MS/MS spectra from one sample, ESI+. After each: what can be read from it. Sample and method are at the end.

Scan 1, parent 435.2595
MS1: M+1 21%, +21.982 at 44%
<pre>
84.0815 138 = C5H10N+
86.0968 591 = C5H12N+
120.0808 999 = C8H10N+
143.1181 178 = C7H15N2O+
171.1133 125 = C8H15N2O2+
181.0500 231 = C9H9O4+
233.0816 161
265.1546 446 = C14H21N2O3+
318.1820 144 = C17H24N3O3+
417.1546 138
</pre>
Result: Ion C22H35N4O5+, likely [M+H]+ of C22H34N4O5; structure open. Likely class: Polypeptides. Estimated probability 0.93. RT = 10.4 min Energy setting: 30.

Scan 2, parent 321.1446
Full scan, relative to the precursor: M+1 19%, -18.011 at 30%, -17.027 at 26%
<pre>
165.0916 40 = C10H13O2+
212.2564 39
229.1347 44 = C14H17N2O+ (loss of C2H4O4)
257.1284 588 = C15H17N2O2+ (loss of CH2O2 + H2O)
258.1124 478 = C15H16NO3+ (loss of CH5NO2)
259.1441 36
285.1231 84 = C16H17N2O3+ (loss of 2 H2O)
286.1073 47 = C16H16NO4+ (loss of H2O + NH3)
303.1340 615 = C16H19N2O4+ (loss of H2O)
304.1180 999 = C16H18NO5+ (loss of NH3)
</pre>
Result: The ion is C16H21N2O5+. Estimated probability 1.00. RT = 10.5 min Energy setting: 30.

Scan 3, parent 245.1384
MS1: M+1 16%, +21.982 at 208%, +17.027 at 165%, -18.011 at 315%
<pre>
107.0857 262 = C8H11+
121.1013 93 = C9H13+
151.0758 81 = C9H11O2+ (loss of C3H10O3)
163.1121 254 = C11H15O+ (loss of CH6O4)
167.1073 128 = C10H15O2+ (loss of C2H6O3)
169.0861 999 = C9H13O3+ (loss of C3H8O2)
181.1227 200 = C11H17O2+ (loss of CH2O2 + H2O)
191.1066 117 = C12H15O2+ (loss of 3 H2O)
209.1172 156 = C12H17O3+ (loss of 2 H2O)
227.1278 399 = C12H19O4+ (loss of H2O)
</pre>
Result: The ion is C12H21O5+. Estimated probability 1.00. RT = 10.5 min Energy setting: 30.

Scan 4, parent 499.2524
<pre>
56.0497 108 = C3H6N+
70.0652 85 = C4H8N+
72.0807 77 = C4H10N+
84.0811 83 = C5H10N+
86.0968 287 = C5H12N+
104.0529 127
129.1020 87 = C6H13N2O+
358.1739 95 = C17H25N3NaO4+
402.2004 136 = C19H29N3NaO5+ (loss of C5H7NO)
499.2534 999 = precursor
</pre>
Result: Ion C24H36N4NaO6+, likely [M+Na]+ of C24H36N4O6; structure open. Another ion of the same compound would help confirm this. Estimated probability 0.93. RT = 10.5 min Energy setting: 30.

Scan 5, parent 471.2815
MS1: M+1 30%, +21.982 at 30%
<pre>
69.0700 21
70.0653 32
86.0969 999 = C5H12N+
116.0706 85 = C5H10NO2+
225.1233 212 = C11H17N2O3+
229.1544 43 = C11H21N2O3+
243.1342 221 = C11H19N2O4+
328.2231 106 = C16H30N3O4+
356.2180 205 = C17H30N3O5+
</pre>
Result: Ion C22H39N4O7+, likely [M+H]+ of C22H38N4O7; structure open. Estimated probability 0.98. RT = 10.5 min Energy setting: 30.

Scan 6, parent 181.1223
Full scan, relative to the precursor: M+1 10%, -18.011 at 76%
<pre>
69.0336 87 = C4H5O+
79.0548 104 = C6H7+
93.0702 166 = C7H9+ (loss of C4H8O2)
99.0441 64
105.0698 58 = C8H9+ (loss of C3H8O2)
107.0856 999 = C8H11+ (loss of C3H6O2)
121.1012 193 = C9H13+ (loss of C2H4O2)
135.1170 177 = C10H15+ (loss of CH2O2)
163.1119 184 = C11H15O+ (loss of H2O)
181.1223 108 = precursor
</pre>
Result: Level 3: C11H16O2 | [M+H]+ | Dihydroactinidiolide or isomer | CC1(C)CCCC2(C)OC(=O)C=C12 Co-elutes with scan 3, which gives this ion as a fragment: possibly formed in the source. RT = 10.5 min Energy setting: 30.

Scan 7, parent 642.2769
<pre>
70.0652 360 = C4H8N+
74.0601 295 = C3H8NO+
86.0968 132 = C5H12N+
136.0759 999 = C8H10NO+
188.0705 215 = C11H10NO2+
205.0977 161 = C11H13N2O2+
306.1450 410 = C15H20N3O4+
337.1393 203 = C16H21N2O6+
420.1776 193 = C20H26N3O7+
606.2572 236 = C31H36N5O8+ (loss of 2 H2O)
</pre>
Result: Ion C31H40N5O10+, likely [M+H]+ of C31H39N5O10; structure open. Likely class: Carboxylic acids and derivatives. Estimated probability 0.94. RT = 10.5 min Energy setting: 30.
Possible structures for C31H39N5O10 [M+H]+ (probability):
CC(O)C(=O)NC(C(=O)NC(Cc1ccc(O)cc1)C(=O)NC(C(=O)NC(Cc1c[nH]c2ccccc12)C(=O)O)C(C)O)C(C)O (in silico) (21%)
other (79%)

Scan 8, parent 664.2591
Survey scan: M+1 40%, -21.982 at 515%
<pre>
70.0654 798 = C4H8N+
72.0809 514 = C4H10N+
84.0813 295 = C5H10N+
86.0970 840 = C5H12N+
200.1402 240 = C9H18N3O2+
215.1395 365 = C10H19N2O3+
359.1210 461
460.1695 443
646.2469 999 = C31H37N5NaO9+ (loss of H2O)
664.2564 840 = precursor
</pre>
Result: Ion C31H39N5NaO10+, likely [M+Na]+ of C31H39N5O10; structure open. Another ion of the same compound would help confirm this. Estimated probability 0.92. RT = 10.6 min Energy setting: 30.

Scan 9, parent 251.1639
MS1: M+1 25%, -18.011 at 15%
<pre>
121.1014 121 = C9H13+
135.0804 314 = C9H11O+
149.0961 210 = C10H13O+
173.0960 160 = C12H13O+ (loss of C3H10O2)
189.1273 249 = C13H17O+ (loss of C2H6O2)
191.1432 388 = C13H19O+ (loss of C2H4O2)
205.1587 205 = C14H21O+ (loss of CH2O2)
215.1430 471 = C15H19O+ (loss of 2 H2O)
233.1538 719 = C15H21O2+ (loss of H2O)
251.1639 999 = precursor
</pre>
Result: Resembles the [M+H-H2O]+ spectrum of 5-(6-Methyl-6-hydroxyheptyl)furan-2(5H)-one (CC(C)(O)CCCCCC1C=CC(=O)O1, m/z 195.1380); the precursor differs by +C3H4O. That gives C15H23O3+. Treat the relationship as a lead only. RT = 10.6 min Energy setting: 30.

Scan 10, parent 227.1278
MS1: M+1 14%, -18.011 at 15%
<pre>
95.0857 88 = C7H11+
97.0650 88 = C6H9O+
107.0856 209 = C8H11+
151.0754 91 = C9H11O2+ (loss of C3H8O2)
163.1118 178 = C11H15O+ (loss of CH2O2 + H2O)
167.1068 83 = C10H15O2+ (loss of C2H4O2)
169.0860 999 = C9H13O3+ (loss of C3H6O)
181.1226 130 = C11H17O2+ (loss of CH2O2)
209.1171 88 = C12H17O3+ (loss of H2O)
227.1279 114 = precursor
</pre>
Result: The ion is C12H19O4+. Estimated probability 1.00. RT = 10.6 min Energy setting: 30.

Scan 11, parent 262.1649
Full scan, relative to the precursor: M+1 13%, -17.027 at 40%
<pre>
107.0857 158 = C8H11+
121.1014 49 = C9H13+
163.1120 248 = C11H15O+ (loss of CH9NO4)
167.1070 146 = C10H15O2+ (loss of C2H9NO3)
169.0861 863 = C9H13O3+ (loss of C3H11NO2)
181.1226 187 = C11H17O2+ (loss of CH7NO3)
185.1175 61 = C10H17O3+ (loss of C2H7NO2)
191.1066 96 = C12H15O2+ (loss of H9NO3)
209.1175 222 = C12H17O3+ (loss of 2 H2O + NH3)
227.1279 999 = C12H19O4+ (loss of H2O + NH3)
</pre>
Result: The ion is C12H24NO5+. Estimated probability 1.00. RT = 10.6 min Energy setting: 30.

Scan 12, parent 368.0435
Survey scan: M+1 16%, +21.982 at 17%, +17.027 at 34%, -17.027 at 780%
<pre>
89.9224 25
114.0664 30
193.0973 48
209.8115 54
209.8316 27
231.2618 25
271.0260 37
271.0602 999 = C15H11O5+ (loss of H3NO3S)
312.1997 26
351.0168 795 = C15H11O8S+ (loss of NH3)
</pre>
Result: Ion C15H14NO8S+, likely [M+NH4]+ of C15H10O8S; structure open. Estimated probability 0.95. RT = 10.6 min Energy setting: 30.

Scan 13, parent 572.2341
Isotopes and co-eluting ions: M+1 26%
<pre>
70.0653 290
86.0968 665
137.0966 390 = C9H13O+
161.0967 724 = C11H13O+
165.0913 914 = C10H13O2+
207.1018 999 = C12H15O3+
209.0909 169
225.1128 437 = C12H17O4+
369.1594 147
387.1661 279 = C18H27O9+
</pre>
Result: The ion is C26H38NO13+. Estimated probability 0.99. RT = 10.6 min Energy setting: 30.

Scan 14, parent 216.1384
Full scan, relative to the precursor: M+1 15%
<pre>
73.0012 28
152.1159 26
155.1061 30
160.1120 29 = C11H14N+ (loss of C3H4O)
172.0753 33 = C11H10NO+ (loss of C3H8)
173.0838 88 = C11H11NO+•
187.0989 35 = C12H13NO+•
188.1069 256 = C12H14NO+ (loss of C2H4)
201.1148 236 = C13H15NO+•
216.1384 999 = precursor
</pre>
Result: Ion C14H18NO+, likely [M+H]+ of C14H17NO; structure open. Estimated probability 0.90. RT = 10.6 min Energy setting: 30.
Possible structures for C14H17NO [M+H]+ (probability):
1-(4-ethoxyphenyl)-2,5-dimethylpyrrole, CCOc1ccc(-n2c(C)ccc2C)cc1 (7%)
6-ethoxy-N,N-dimethylnaphthalen-1-amine, CCOc1ccc2c(N(C)C)cccc2c1 (3%)
other (90%)

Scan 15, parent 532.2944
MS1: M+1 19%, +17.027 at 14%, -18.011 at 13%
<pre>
86.0970 170 = C5H12N+
126.0220 759 = C2H8NO3S+
208.0641 289 = C7H14NO4S+
293.2266 135
335.2374 662 = C24H31O+
353.2473 460 = C24H33O2+
460.2519 344 = C26H38NO4S+ (loss of H8O4)
478.2621 999 = C26H40NO5S+ (loss of 3 H2O)
496.2728 702 = C26H42NO6S+ (loss of 2 H2O)
514.2839 305 = C26H44NO7S+ (loss of H2O)
</pre>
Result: Ion C26H46NO8S+, likely [M+H]+ of C26H45NO8S; structure open. Likely class: Steroids and steroid derivatives. Estimated probability 0.92. RT = 10.6 min Energy setting: 30.
Possible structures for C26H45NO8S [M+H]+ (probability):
CC(CCC(=O)NCCS(=O)(=O)O)C1CCC2C3C(O)CC4C(O)C(O)CCC4(C)C3CC(O)C12C (9%)
CC(CCC(=O)NCCS(=O)(=O)O)C1CCC2(O)C3C(O)CC4CC(O)CC(O)C4(C)C3CCC12C (5%)
CC(CC(O)C(=O)NCCS(=O)(=O)O)C1CC(O)C2C3C(O)CC4CC(O)CCC4(C)C3CCC12C (5%)
CC(CCC(=O)NCCS(=O)(=O)O)C1CCC2C3C(O)C(O)C4CC(O)CCC4(C)C3CC(O)C12C (in silico) (3%)
other (78%)

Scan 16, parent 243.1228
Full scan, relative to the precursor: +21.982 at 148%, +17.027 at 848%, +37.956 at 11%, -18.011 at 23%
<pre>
105.0702 305 = C8H9+
109.1012 445 = C8H13+
119.0855 999 = C9H11+
133.1013 608 = C10H13+
137.0962 323 = C9H13O+
151.0758 367 = C9H11O2+ (loss of C3H8O3)
161.0959 344 = C11H13O+ (loss of CH6O4)
165.0913 731 = C10H13O2+ (loss of C2H6O3)
179.1069 590 = C11H15O2+ (loss of CH2O2 + H2O)
197.1170 569 = C11H17O3+ (loss of CH2O2)
</pre>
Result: The ion is C12H19O5+. Estimated probability 1.00. RT = 10.7 min Energy setting: 30.

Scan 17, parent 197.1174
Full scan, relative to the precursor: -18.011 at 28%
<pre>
55.0546 999 = C4H7+
69.0700 119 = C5H9+
71.0494 110 = C4H7O+
83.0497 439 = C5H7O+
95.0858 133 = C7H11+
97.0650 307 = C6H9O+
109.1010 163 = C8H13+ (loss of C3H4O3)
137.0966 225 = C9H13O+ (loss of C2H4O2)
179.1067 137 = C11H15O2+ (loss of H2O)
197.1167 532 = precursor
</pre>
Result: The ion is C11H17O3+. Estimated probability 0.96. RT = 10.7 min Energy setting: 30.

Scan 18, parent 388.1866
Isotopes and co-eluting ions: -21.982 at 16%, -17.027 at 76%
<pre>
84.0815 117 = C5H10N+
86.0970 81 = C5H12N+
120.0812 78 = C8H10N+
134.0966 999 = C9H12N+
195.1136 68 = C10H15N2O2+
197.1293 67 = C10H17N2O2+
223.1085 130 = C11H15N2O3+
241.1181 149 = C11H17N2O4+
342.1799 61
388.1871 208 = precursor
</pre>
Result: Ion C20H26N3O5+, likely [M+H]+ of C20H25N3O5; structure open. Estimated probability 0.79. RT = 10.7 min Energy setting: 30.

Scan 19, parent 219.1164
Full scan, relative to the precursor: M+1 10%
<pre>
71.0492 165 = C4H7O+
72.0444 93 = C3H6NO+
78.0375 75 = C2H8NS+
100.0758 89 = C5H10NO+
102.0373 81 = C4H8NS+
131.0644 89 = C5H11N2S+ (loss of C4H8O2)
132.0479 132 = C5H10NOS+ (loss of C4H9NO)
142.0864 999 = C7H12NO2+ (loss of C2H7NS)
149.0744 480 = C5H13N2OS+ (loss of C4H6O)
219.1176 382 = precursor
</pre>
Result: The ion is C9H19N2O2S+. Likely class: Carboxylic acids and derivatives. May be an in-source fragment. Estimated probability 0.98. RT = 10.7 min Energy setting: 30.

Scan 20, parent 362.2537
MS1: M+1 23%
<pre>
81.0705 326 = C6H9+
107.9668 145
137.0963 322 = C9H13O+
147.1179 216 = C11H15+
155.1070 230 = C9H15O2+
173.1179 325 = C9H17O3+
211.1336 311
273.1866 195
291.1961 817 = C18H27O3+ (loss of H9NO3)
309.2055 999 = C18H29O4+ (loss of 2 H2O + NH3)
</pre>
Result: Ion C18H36NO6+, likely [M+NH4]+ of C18H32O6; structure open. Estimated probability 0.96. RT = 10.7 min Energy setting: 30.

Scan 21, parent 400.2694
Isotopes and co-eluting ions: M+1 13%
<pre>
147.1172 100 = C11H15+
159.1173 118 = C12H15+
265.1957 79 = C20H25+
283.2042 137
293.1891 59
301.2161 207 = C20H29O2+ (loss of CH9NO4)
311.2007 459 = C21H27O2+ (loss of H11NO4)
329.2110 999 = C21H29O3+ (loss of H9NO3)
347.2220 785 = C21H31O4+ (loss of 2 H2O + NH3)
400.2704 943 = precursor
</pre>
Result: Ion C21H38NO6+, likely [M+NH4]+ of C21H34O6; structure open. Likely class: Steroids and steroid derivatives. Estimated probability 0.76. RT = 10.7 min Energy setting: 30.

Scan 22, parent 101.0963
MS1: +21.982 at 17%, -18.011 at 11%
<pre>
55.0546 950 = C4H7+ (loss of C2H6O)
56.9652 132
59.0494 322 = C3H7O+ (loss of C3H6)
74.0599 102
78.9973 128
83.0862 999 = C6H11+ (loss of H2O)
101.0959 211 = precursor
</pre>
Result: The ion is C6H13O+. Estimated probability 1.00. RT = 10.7 min Energy setting: 30.
Possible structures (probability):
Pinacol, CC(C)(O)C(C)(C)O as [M+H-H2O]+ (17%)
Ethyl isopropyl ketone, CCC(=O)C(C)C as [M+H]+ (4%)
other (79%)

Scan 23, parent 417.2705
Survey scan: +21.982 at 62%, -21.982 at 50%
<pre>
72.0810 345 = C4H10N+
74.0601 259 = C3H8NO+
86.0969 771 = C5H12N+
143.1177 534 = C7H15N2O+
146.1176 509 = C7H16NO2+
191.1434 312 = C13H19O+
209.1538 559 = C13H21O2+
247.1657 999 = C11H23N2O4+
272.1606 285 = C12H22N3O4+
399.2605 264 = C19H35N4O5+ (loss of H2O)
</pre>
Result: Ion C19H37N4O6+, likely [M+H]+ of C19H36N4O6; structure open. Likely class: Polypeptides. Estimated probability 0.94. RT = 10.7 min Energy setting: 30.

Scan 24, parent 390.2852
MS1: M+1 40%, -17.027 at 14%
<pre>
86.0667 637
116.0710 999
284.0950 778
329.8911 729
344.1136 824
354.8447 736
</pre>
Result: No annotation. RT = 10.8 min Energy setting: 30.

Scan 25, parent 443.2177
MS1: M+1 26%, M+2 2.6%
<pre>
72.0808 54 = C4H10N+
137.0598 31
145.0285 235 = C9H5O2+
177.0548 999 = C10H9O3+
250.1438 134 = C14H20NO3+
267.1703 522 = C14H23N2O3+
293.1499 52 = C15H21N2O4+
443.2178 209 = precursor
</pre>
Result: The ion is C24H31N2O6+. Estimated probability 0.95. RT = 10.8 min Energy setting: 30.

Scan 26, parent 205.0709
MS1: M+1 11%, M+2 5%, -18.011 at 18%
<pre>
61.0286 135 = C2H5O2+
69.0337 263 = C4H5O+
81.0341 47 = C5H5O+
85.0289 999 = C4H5O2+
97.0287 203 = C5H5O2+
99.0442 83 = C5H7O2+
109.0285 570 = C6H5O2+ (loss of C2H8O4)
127.0391 423 = C6H7O3+ (loss of C2H6O3)
145.0497 135 = C6H9O4+ (loss of C2H4O2)
205.0709 49 = precursor
</pre>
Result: The ion is C8H13O6+. Estimated probability 1.00. RT = 10.8 min Energy setting: 30.

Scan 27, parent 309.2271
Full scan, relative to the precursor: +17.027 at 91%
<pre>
57.0340 75 = C3H5O+
59.0494 999 = C3H7O+
81.0705 31
109.0644 42 = C7H9O+
117.0909 237 = C6H13O2+
123.0805 22
175.1336 76 = C9H19O3+
193.1456 24
290.2131 20
291.1962 61
</pre>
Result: The ion is C15H33O6+. Estimated probability 1.00. RT = 10.8 min Energy setting: 30.

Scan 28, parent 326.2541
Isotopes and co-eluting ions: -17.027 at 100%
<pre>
59.0494 999 = C3H7O+
70.0651 248
116.0711 152
117.0908 327 = C6H13O2+
211.2386 140
220.1074 240
221.1116 771
266.1313 211
308.1434 527
309.2274 417 = C15H33O6+ (loss of NH3)
</pre>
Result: The ion is C15H36NO6+. Estimated probability 0.99. RT = 10.8 min Energy setting: 30.

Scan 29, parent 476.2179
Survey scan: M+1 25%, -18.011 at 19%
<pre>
70.0653 197 = C4H8N+
84.0812 87 = C5H10N+
86.0970 514 = C5H12N+
110.0714 169 = C5H8N3+
120.0808 899 = C8H10N+
136.0759 992 = C8H10NO+
208.8421 125
283.1443 999 = C17H19N2O2+
311.1388 360 = C18H19N2O3+
329.1502 201 = C18H21N2O4+
</pre>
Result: Ion C27H30N3O5+, likely [M+H]+ of C27H29N3O5; structure open. Estimated probability 0.98. RT = 10.8 min Energy setting: 30.
Possible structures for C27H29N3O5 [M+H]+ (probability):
Phe-Tyr-Phe, NC(Cc1ccccc1)C(=O)NC(Cc1ccc(O)cc1)C(=O)NC(Cc1ccccc1)C(=O)O (49%)
Tyr-Phe-Phe, NC(Cc1ccc(O)cc1)C(=O)NC(Cc1ccccc1)C(=O)NC(Cc1ccccc1)C(=O)O (13%)
Phe-Phe-Tyr, NC(Cc1ccccc1)C(=O)NC(Cc1ccccc1)C(=O)NC(Cc1ccc(O)cc1)C(=O)O (11%)
other (27%)

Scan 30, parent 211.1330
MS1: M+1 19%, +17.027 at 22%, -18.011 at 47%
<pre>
93.0703 90 = C7H9+
95.0496 158 = C6H7O+
99.0446 181 = C5H7O2+
105.0335 496 = C7H5O+
109.0650 59 = C7H9O+
133.1011 87 = C10H13+ (loss of C2H6O3)
149.0599 999 = C9H9O2+ (loss of C3H10O)
153.0910 98 = C9H13O2+ (loss of C3H6O)
193.1236 130
211.1320 214 = precursor
</pre>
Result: The ion is C12H19O3+. Estimated probability 1.00. RT = 10.9 min Energy setting: 30.

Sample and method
Instrument: Thermo Q Exactive Orbitrap
This injection: run type: pooled QC; chromatography: Reversed phase; Thermo Hypersil GOLD aQ (100 x 2.1mm,1.9um); material: Feces
Study: An anaerobic pathogen operates oxidative metabolism to colonize the inflamed intestine
Accession: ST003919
